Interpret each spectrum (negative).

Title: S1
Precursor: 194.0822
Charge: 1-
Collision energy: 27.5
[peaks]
  59.0138:1000 C2H3O2- (C8H9NO lost)
  107.0377:84
  122.0612:104 C7H8NO- (C3H4O2 lost)
  150.0561:168 C8H8NO2- (C2H4O lost)
  152.0717:121 C8H10NO2- (C2H2O lost)
  179.0213:41
  194.0823:37 C10H12NO3- (precursor)
END
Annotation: C10H12NO3-; most likely C10H13NO3 as [M-H]-. No structure assigned.

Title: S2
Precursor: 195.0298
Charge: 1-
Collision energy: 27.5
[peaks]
  108.0217:445 C6H4O2-•
  111.0087:98 C5H3O3- (C4H4O2 lost)
  123.0089:185
  124.0166:193 C6H4O3-•
  136.0166:92 C7H4O3-•
  150.0322:109 C8H6O3-•
  152.0119:42
  165.0557:95
  167.0347:73 C8H7O4- (CO lost)
  195.0298:1000 C9H7O5- (precursor)
END
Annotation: C9H7O5-; most likely C9H8O5 as [M-H]-. No structure assigned.

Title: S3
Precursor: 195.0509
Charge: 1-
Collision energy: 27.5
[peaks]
  59.0138:234 C2H3O2- (C4H8O5 lost)
  71.0138:143 C3H3O2- (C3H8O5 lost)
  75.0087:1000 C2H3O3- (C4H8O4 lost)
  85.0297:89 C4H5O2- (C2H6O5 lost)
  87.0087:245 C3H3O3- (C3H8O4 lost)
  99.0088:193 C4H3O3- (C2H8O4 lost)
  105.0193:199
  129.0194:481 C5H5O4- (CH6O3 lost)
  177.0404:111 C6H9O6- (H2O lost)
  195.0509:875 C6H11O7- (precursor)
END
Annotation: Level 3: C6H12O7 | [M-H]- | Gluconic acid or isomer | C(=O)(O)C(O)C(O)C(O)C(O)CO. Belongs to Organooxygen compounds.

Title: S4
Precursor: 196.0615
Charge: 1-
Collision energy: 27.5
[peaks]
  83.0138:206 C4H3O2- (C5H7NO2 lost)
  94.0298:73 C5H4NO- (C4H6O3 lost)
  108.0455:111 C6H6NO- (C3H4O3 lost)
  122.0249:169 C6H4NO2- (C3H6O2 lost)
  136.0404:86 C7H6NO2- (C2H4O2 lost)
  152.0358:36 C7H6NO3- (C2H4O lost)
  154.0510:47 C7H8NO3- (C2H2O lost)
  160.8423:170
  164.0353:154 C8H6NO3- (CH4O lost)
  196.0614:1000 C9H10NO4- (precursor)
END
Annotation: Composition C9H10NO4-; not identified further.

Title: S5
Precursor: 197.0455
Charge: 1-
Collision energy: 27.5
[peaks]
  89.0031:42
  95.0138:122 C5H3O2- (C4H6O3 lost)
  106.0064:39
  121.0296:396 C7H5O2- (C2H4O3 lost)
  123.0088:619
  138.0323:181 C7H6O3-•
  153.0557:303 C8H9O3- (CO2 lost)
  166.9986:428
  182.0221:1000 C8H6O5-•
  197.0455:391 C9H9O5- (precursor)
END
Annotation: C9H10O5, seen as [M-H]-. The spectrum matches Syringic acid, COc1cc(C(=O)O)cc(OC)c1O (MSI level 2). (Benzene and substituted derivatives).

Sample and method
Study organism: Rostellularia procumbens
Instrument: Q Exactive
Data set: Reference metabolome of Rostellularia procumbens, several tissues, redundant spectra removed
